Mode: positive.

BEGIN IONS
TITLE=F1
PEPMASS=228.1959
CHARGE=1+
228.196 184 C13H26NO2+ (precursor)
211.170 109 C13H23O2+
193.159 399 C13H21O+
175.148 895 C13H19+
163.940 152
151.148 141 C11H19+
147.117 156 C11H15+
137.096 95
133.101 279 C10H13+
119.086 239 C9H11+
111.081 128 C7H11O+
109.102 767 C8H13+
97.102 318 C7H13+
97.065 104 C6H9O+
95.086 999 C7H11+
93.070 169 C7H9+
83.086 416 C6H11+
81.070 483 C6H9+
END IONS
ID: Composition C13H26NO2+; not identified further. Class: Fatty Acyls. Elutes at 8.5 min.

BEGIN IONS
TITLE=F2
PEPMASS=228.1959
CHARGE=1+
228.196 404 C13H26NO2+ (precursor)
211.169 137 C13H23O2+
193.159 398 C13H21O+
186.956 115
181.951 125
175.148 838 C13H19+
163.940 220
151.148 127 C11H19+
147.117 129 C11H15+
133.101 292 C10H13+
119.086 221 C9H11+
111.081 119 C7H11O+
109.102 673 C8H13+
97.102 277 C7H13+
95.086 999 C7H11+
93.070 139 C7H9+
83.086 390 C6H11+
81.071 536 C6H9+
END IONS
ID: Composition C13H26NO2+; not identified further. Elutes at 8.6 min.

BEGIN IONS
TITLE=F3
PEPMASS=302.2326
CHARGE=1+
267.196 611 C16H27O3+
249.185 905 C16H25O2+
173.117 979 C9H17O3+
155.107 446 C9H15O2+
137.096 547 C9H13O+
133.101 414 C10H13+
125.096 352 C8H13O+
121.101 465 C9H13+
119.086 442 C9H11+
111.081 725 C7H11O+
109.102 999 C8H13+
107.086 405 C8H11+
99.044 318 C5H7O2+
97.065 328 C6H9O+
95.086 928 C7H11+
93.070 598 C7H9+
83.086 339 C6H11+
81.071 398 C6H9+
END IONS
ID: Likely formula C16H28O4 ([M+NH4]+, ion C16H32NO4+). Elutes at 8.6 min.

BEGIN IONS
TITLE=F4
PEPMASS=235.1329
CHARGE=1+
235.133 253 C14H19O3+ (precursor)
191.107 392 C12H15O2+
179.106 69
175.112 375 C12H15O+
170.958 147
165.091 868 C10H13O2+
161.096 62 C11H13O+
152.947 88
149.060 164 C9H9O2+
147.081 103 C10H11O+
137.060 77 C8H9O2+
135.081 999 C9H11O+
131.070 46 C6H11O3+
123.081 41 C8H11O+
113.060 423 C6H9O2+
107.049 300 C7H7O+
85.065 297 C5H9O+
END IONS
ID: Composition C14H19O3+; not identified further. Elutes at 8.7 min.

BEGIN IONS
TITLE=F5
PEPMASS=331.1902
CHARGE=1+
331.190 999 C20H27O4+ (precursor)
313.179 209
275.129 124 C16H19O4+
257.117 143
253.159 96 C18H21O+
229.123 196 C15H17O2+
215.107 84 C14H15O2+
211.112 117 C15H15O+
197.096 86 C14H13O+
189.128 97 C13H17O+
169.102 75 C13H13+
151.076 283 C9H11O2+
149.059 179 C9H9O2+
123.081 84 C8H11O+
111.045 133 C6H7O2+
109.065 72 C7H9O+
107.086 207 C8H11+
81.070 74 C6H9+
END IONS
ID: Composition C20H27O4+; not identified further. Elutes at 8.8 min.

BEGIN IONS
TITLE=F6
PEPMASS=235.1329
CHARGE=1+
235.133 268 C14H19O3+ (precursor)
191.107 446 C12H15O2+
177.091 93 C11H13O2+
175.112 407 C12H15O+
170.958 77
165.091 999 C10H13O2+
161.096 76 C11H13O+
152.947 43
149.060 233 C9H9O2+
147.081 98 C10H11O+
137.060 81 C8H9O2+
135.081 999 C9H11O+
133.065 46 C9H9O+
113.060 437 C6H9O2+
107.050 319 C7H7O+
85.065 354 C5H9O+
END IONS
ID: Composition C14H19O3+; not identified further. Elutes at 8.9 min.

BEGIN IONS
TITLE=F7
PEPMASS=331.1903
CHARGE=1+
331.190 999 C20H27O4+ (precursor)
313.180 193 C20H25O3+
295.168 63
275.128 90 C16H19O4+
257.117 122
229.122 248 C15H17O2+
215.108 73 C14H15O2+
211.112 77 C15H15O+
197.096 100 C14H13O+
189.128 77 C13H17O+
171.116 63 C13H15+
169.102 73 C13H13+
167.070 92 C9H11O3+
151.076 311 C9H11O2+
149.060 320 C9H9O2+
111.044 127 C6H7O2+
107.086 217 C8H11+
107.050 67 C7H7O+
END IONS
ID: Composition C20H27O4+; not identified further. Elutes at 8.9 min.

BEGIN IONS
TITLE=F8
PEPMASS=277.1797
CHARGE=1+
277.179 690 C17H25O3+ (precursor)
249.186 58 C16H25O2+
235.169 259 C15H23O2+
231.174 96 C16H23O+
230.957 69
203.179 86 C15H23+
179.107 65 C11H15O2+
163.111 60 C11H15O+
161.096 102 C11H13O+
137.060 999 C8H9O2+
135.080 65 C9H11O+
123.081 109 C8H11O+
121.102 63 C9H13+
111.044 127 C6H7O2+
109.065 90 C7H9O+
95.086 56 C7H11+
95.050 59 C6H7O+
81.071 161 C6H9+
END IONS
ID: Composition C17H25O3+; not identified further. Elutes at 9.0 min.

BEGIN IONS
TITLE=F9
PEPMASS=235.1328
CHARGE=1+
235.133 405 C14H19O3+ (precursor)
217.122 113 C14H17O2+
191.107 366 C12H15O2+
189.127 76 C13H17O+
177.091 448 C11H13O2+
175.112 498 C12H15O+
165.091 922 C10H13O2+
161.096 324 C11H13O+
149.060 834 C9H9O2+
147.080 148 C10H11O+
137.060 73 C8H9O2+
135.081 999 C9H11O+
133.065 137 C9H9O+
131.070 54 C6H11O3+
121.029 144 C7H5O2+
113.060 605 C6H9O2+
107.049 318 C7H7O+
85.065 530 C5H9O+
END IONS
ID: Composition C14H19O3+; not identified further. Elutes at 9.0 min.

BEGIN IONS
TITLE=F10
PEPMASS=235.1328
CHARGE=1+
235.133 323 C14H19O3+ (precursor)
217.123 128 C14H17O2+
191.106 58 C12H15O2+
189.127 90 C13H17O+
177.091 577 C11H13O2+
175.112 279 C12H15O+
165.091 299 C10H13O2+
161.096 401 C11H13O+
149.060 999 C9H9O2+
147.080 102 C10H11O+
135.081 248 C9H11O+
133.065 152 C9H9O+
121.029 170 C7H5O2+
113.060 385 C6H9O2+
107.049 97 C7H7O+
95.050 45 C6H7O+
85.065 396 C5H9O+
END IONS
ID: Composition C14H19O3+; not identified further. Elutes at 9.2 min.

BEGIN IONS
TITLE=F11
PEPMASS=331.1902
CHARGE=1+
331.190 999 C20H27O4+ (precursor)
313.181 158 C20H25O3+
295.170 70 C20H23O2+
275.127 96
257.117 112
229.122 227 C15H17O2+
215.107 75 C14H15O2+
211.112 81 C15H15O+
197.096 79 C14H13O+
189.128 82 C13H17O+
187.112 80 C13H15O+
169.101 83 C13H13+
151.075 267 C9H11O2+
149.060 143 C9H9O2+
111.044 158 C6H7O2+
109.065 70 C7H9O+
107.086 224 C8H11+
81.070 77 C6H9+
END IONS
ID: Composition C20H27O4+; not identified further. Elutes at 9.2 min.

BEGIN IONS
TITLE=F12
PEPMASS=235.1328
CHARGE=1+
235.133 333 C14H19O3+ (precursor)
217.122 139 C14H17O2+
189.127 88 C13H17O+
177.091 557 C11H13O2+
175.112 235 C12H15O+
165.091 191 C10H13O2+
161.096 378 C11H13O+
149.060 999 C9H9O2+
147.081 102 C10H11O+
135.081 109 C9H11O+
133.065 139 C9H9O+
121.029 145 C7H5O2+
113.060 375 C6H9O2+
107.050 52 C7H7O+
95.050 40 C6H7O+
85.065 334 C5H9O+
END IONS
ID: Composition C14H19O3+; not identified further. Elutes at 9.2 min.

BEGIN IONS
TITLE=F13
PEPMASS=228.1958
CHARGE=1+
228.196 151 C13H26NO2+ (precursor)
211.169 96 C13H23O2+
193.159 319 C13H21O+
175.148 718 C13H19+
151.148 122 C11H19+
147.117 117 C11H15+
137.096 87
133.101 232 C10H13+
123.117 82 C9H15+
119.086 185 C9H11+
111.081 102 C7H11O+
109.101 630 C8H13+
97.102 268 C7H13+
97.065 92 C6H9O+
95.086 999 C7H11+
93.070 119 C7H9+
83.086 365 C6H11+
81.070 393 C6H9+
END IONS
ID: Composition C13H26NO2+; not identified further. Class: Fatty Acyls. Elutes at 9.3 min.

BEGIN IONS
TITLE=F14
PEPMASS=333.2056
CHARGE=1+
333.206 999 C20H29O4+ (precursor)
187.112 97 C13H15O+
169.101 140 C13H13+
165.091 306 C10H13O2+
137.096 127 C9H13O+
135.081 160 C9H11O+
131.085 132 C10H11+
123.081 124 C8H11O+
121.065 113 C8H9O+
117.071 97 C9H9+
111.044 125 C6H7O2+
109.065 310 C7H9O+
105.070 181 C8H9+
95.086 102 C7H11+
93.070 216 C7H9+
91.055 212 C7H7+
85.029 174 C4H5O2+
81.070 274 C6H9+
END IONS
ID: Composition C20H29O4+; not identified further. Elutes at 9.4 min.

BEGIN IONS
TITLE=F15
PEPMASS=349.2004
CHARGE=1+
313.180 152 C20H25O3+
295.169 138 C20H23O2+
247.132 57
209.081 151 C11H13O4+
201.127 79 C14H17O+
191.070 60 C11H11O3+
181.086 184 C10H13O3+
167.070 923 C9H11O3+
163.112 54 C11H15O+
163.075 199 C10H11O2+
149.060 999 C9H9O2+
145.101 55 C11H13+
139.075 83 C8H11O2+
135.080 74 C9H11O+
121.065 242 C8H9O+
107.086 142 C8H11+
107.050 412 C7H7O+
79.055 91 C6H7+
END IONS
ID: Composition C20H29O5+; not identified further. Elutes at 9.4 min.

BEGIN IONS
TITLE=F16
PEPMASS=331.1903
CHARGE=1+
331.189 143 C20H27O4+ (precursor)
313.180 295 C20H25O3+
295.169 201 C20H23O2+
201.128 149 C14H17O+
167.070 712 C9H11O3+
163.075 160 C10H11O2+
149.096 136 C10H13O+
149.060 999 C9H9O2+
145.101 163 C11H13+
129.070 121 C10H9+
123.081 104 C8H11O+
121.065 259 C8H9O+
109.065 134 C7H9O+
107.086 125 C8H11+
107.049 460 C7H7O+
97.065 96 C6H9O+
87.045 119 C4H7O2+
79.055 115 C6H7+
END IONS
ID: Composition C20H27O4+; not identified further. Elutes at 9.4 min.

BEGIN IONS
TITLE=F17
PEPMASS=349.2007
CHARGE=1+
349.198 418 C20H29O5+ (precursor)
313.180 284 C20H25O3+
295.169 118
285.137 122
181.086 121 C10H13O3+
167.070 678 C9H11O3+
163.075 136 C10H11O2+
151.075 107 C9H11O2+
149.060 999 C9H9O2+
145.101 121 C11H13+
123.081 126 C8H11O+
121.102 127 C9H13+
121.065 161 C8H9O+
121.029 129 C7H5O2+
109.065 324 C7H9O+
107.086 121 C8H11+
107.050 334 C7H7O+
81.071 182 C6H9+
END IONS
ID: Composition C20H29O5+; not identified further. Elutes at 9.5 min.

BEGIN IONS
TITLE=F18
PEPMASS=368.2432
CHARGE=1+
368.244 84 C20H34NO5+ (precursor)
350.233 618 C20H32NO4+
332.222 112 C20H30NO3+
322.238 127 C19H32NO3+
298.201 275 C16H28NO4+
280.191 268 C16H26NO3+
262.180 288 C16H24NO2+
234.185 218 C15H24NO+
198.149 102 C11H20NO2+
162.091 79 C10H12NO+
153.091 999 C9H13O2+
152.143 107 C10H18N+
143.107 338 C8H15O2+
125.096 155 C8H13O+
124.076 158 C7H10NO+
111.044 872 C6H7O2+
107.086 98 C8H11+
100.076 62 C5H10NO+
END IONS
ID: Composition C20H34NO5+; not identified further. Elutes at 9.6 min.

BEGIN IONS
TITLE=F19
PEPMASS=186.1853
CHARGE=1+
186.185 999 C11H24NO+ (precursor)
121.966 30
116.107 392 C6H14NO+
102.092 32 C5H12NO+
88.076 47 C4H10NO+
END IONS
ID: Composition C11H24NO+; not identified further. Elutes at 9.7 min.

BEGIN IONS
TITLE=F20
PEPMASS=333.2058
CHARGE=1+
333.205 688 C20H29O4+ (precursor)
185.133 144 C14H17+
153.055 352 C8H9O3+
147.117 285 C11H15+
143.085 99 C11H11+
143.070 281 C7H11O3+
136.120 84
131.086 111 C10H11+
125.060 999 C7H9O2+
119.086 151 C9H11+
111.044 570 C6H7O2+
109.065 128 C7H9O+
105.070 168 C8H9+
97.065 367 C6H9O+
93.070 95 C7H9+
91.055 172 C7H7+
81.071 126 C6H9+
79.055 117 C6H7+
END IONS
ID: Likely formula C20H28O4 ([M+H]+, ion C20H29O4+). Elutes at 9.7 min.

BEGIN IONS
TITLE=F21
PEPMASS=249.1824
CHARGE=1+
249.183 126 C14H26NaO2+ (precursor)
175.112 163
165.091 69
149.060 211
135.081 241
107.050 68
85.065 999 C5H9O+
END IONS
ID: Likely formula C14H26O2 ([M+Na]+, ion C14H26NaO2+). This ion alone may not settle the call. Elutes at 9.7 min.

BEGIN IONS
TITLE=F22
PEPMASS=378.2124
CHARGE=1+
315.195 293
165.091 405 C10H13O2+
141.091 193 C8H13O2+
131.071 167 C6H11O3+
123.081 290 C8H11O+
115.076 181 C6H11O2+
113.060 440 C6H9O2+
111.081 302 C7H11O+
109.065 281 C7H9O+
101.060 232 C5H9O2+
99.045 999 C5H7O2+
97.065 977 C6H9O+
95.050 184 C6H7O+
87.045 208 C4H7O2+
85.066 281 C5H9O+
85.029 176 C4H5O2+
81.071 190 C6H9+
79.055 237 C6H7+
END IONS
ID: Composition C17H32NO8+; not identified further. Elutes at 9.8 min.
Structure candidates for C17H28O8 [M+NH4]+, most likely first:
25% C(OCC(COCC1CO1)(COCC1CO1)COCC1CO1)C1CO1
75% not listed

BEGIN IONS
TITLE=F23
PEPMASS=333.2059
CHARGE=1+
333.206 999 C20H29O4+ (precursor)
165.091 558 C10H13O2+
149.096 196 C10H13O+
147.080 182 C10H11O+
135.081 219 C9H11O+
131.086 185 C10H11+
123.081 182 C8H11O+
119.086 190 C9H11+
111.044 189 C6H7O2+
109.065 303 C7H9O+
107.086 239 C8H11+
107.050 193 C7H7O+
105.070 226 C8H9+
105.034 192 C7H5O+
93.070 320 C7H9+
91.055 229 C7H7+
85.029 192 C4H5O2+
81.071 306 C6H9+
END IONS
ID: Composition C20H29O4+; not identified further. Elutes at 9.8 min.

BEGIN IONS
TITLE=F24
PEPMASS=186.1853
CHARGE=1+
186.185 999 C11H24NO+ (precursor)
144.982 18
121.966 61
116.107 415 C6H14NO+
END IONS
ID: Likely formula C11H23NO ([M+H]+, ion C11H24NO+). Elutes at 9.8 min.
Structure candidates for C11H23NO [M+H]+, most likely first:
18% 4-methyl-N-(2-methylbutyl)pentanamide, CCC(C)CNC(=O)CCC(C)C
7% CCC(C)CNC(=O)C(C)C(C)C (in silico)
3% N-[(2S)-2-methylbutyl]hexanamide, CCCCCC(=O)NCC(C)CC
72% not listed

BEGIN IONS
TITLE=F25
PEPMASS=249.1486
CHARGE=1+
249.148 203 C15H21O3+ (precursor)
217.122 191 C14H17O2+
189.127 56 C13H17O+
175.112 181 C12H15O+
149.060 999 C9H9O2+
121.029 125 C7H5O2+
85.065 804 C5H9O+
END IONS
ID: Composition C15H21O3+; not identified further. Elutes at 9.8 min.

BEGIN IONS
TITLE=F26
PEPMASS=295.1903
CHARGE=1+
295.190 452 C17H27O4+ (precursor)
277.216 135
277.180 474 C17H25O3+
221.153 999 C14H21O2+
193.123 176 C12H17O2+
165.091 220 C10H13O2+
135.117 97 C10H15+
133.101 95 C10H13+
123.117 99 C9H15+
123.081 265 C8H11O+
123.043 91
121.101 126 C9H13+
109.102 178 C8H13+
107.086 133 C8H11+
105.070 98 C8H9+
95.086 170 C7H11+
93.070 106 C7H9+
81.071 160 C6H9+
END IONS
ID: Likely formula C17H26O4 ([M+H]+, ion C17H27O4+). Elutes at 9.9 min.

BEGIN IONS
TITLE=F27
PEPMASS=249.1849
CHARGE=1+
249.185 999 C16H25O2+ (precursor)
179.143 656 C12H19O+
175.112 211 C12H15O+
149.060 878 C9H9O2+
135.117 219 C10H15+
133.101 283 C10H13+
123.081 303 C8H11O+
121.101 414 C9H13+
109.101 192 C8H13+
107.086 424 C8H11+
105.070 217 C8H9+
95.086 242 C7H11+
93.070 409 C7H9+
91.055 185 C7H7+
85.065 761 C5H9O+
84.960 216
81.070 318 C6H9+
79.055 386 C6H7+
END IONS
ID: Composition C16H25O2+; not identified further. Elutes at 9.9 min.

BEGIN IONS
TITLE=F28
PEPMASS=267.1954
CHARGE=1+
249.185 599 C16H25O2+
179.143 999 C12H19O+
161.132 130 C12H17+
135.117 162 C10H15+
133.101 279 C10H13+
125.096 108
123.081 327 C8H11O+
121.101 269 C9H13+
119.086 186 C9H11+
109.102 163 C8H13+
107.086 281 C8H11+
105.070 123 C8H9+
95.086 240 C7H11+
93.070 265 C7H9+
91.055 176 C7H7+
83.086 114 C6H11+
81.070 233 C6H9+
79.055 238 C6H7+
END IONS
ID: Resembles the [M+H]+ spectrum of FA 18:3;O (m/z 295.2268); the precursor differs by -C2H4. (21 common, 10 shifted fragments) So [M+H]+ of C16H26O3. The scaffold is a hypothesis. Elutes at 9.9 min.

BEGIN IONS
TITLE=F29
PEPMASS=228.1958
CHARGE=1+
228.196 175 C13H26NO2+ (precursor)
211.169 121 C13H23O2+
193.159 373 C13H21O+
187.189 310
175.148 897 C13H19+
163.965 195
151.148 134 C11H19+
147.117 146 C11H15+
137.096 112
133.101 285 C10H13+
119.086 202 C9H11+
111.081 132 C7H11O+
109.102 722 C8H13+
97.102 254 C7H13+
95.086 999 C7H11+
93.070 152 C7H9+
83.086 404 C6H11+
81.070 378 C6H9+
END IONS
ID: Composition C13H26NO2+; not identified further. Elutes at 9.9 min.

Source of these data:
Organism or sample type: Pseudo-nitzschia pungens
Instrument: Q Exactive
Study design: Non-targeted metabolomics of cell extracts from several Pseudo-nitzschia diatom species, compared with standards of domoic acid related compounds. The design compares species, with one extract per species.
Preparation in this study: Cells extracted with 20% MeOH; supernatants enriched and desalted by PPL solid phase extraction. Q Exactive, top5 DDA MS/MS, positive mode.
Material: cell extract
Method: Q Exactive, positive mode, top5 DDA
Extract: 20% methanol
Study: Pseudonitzschia Cell Extracts 191228
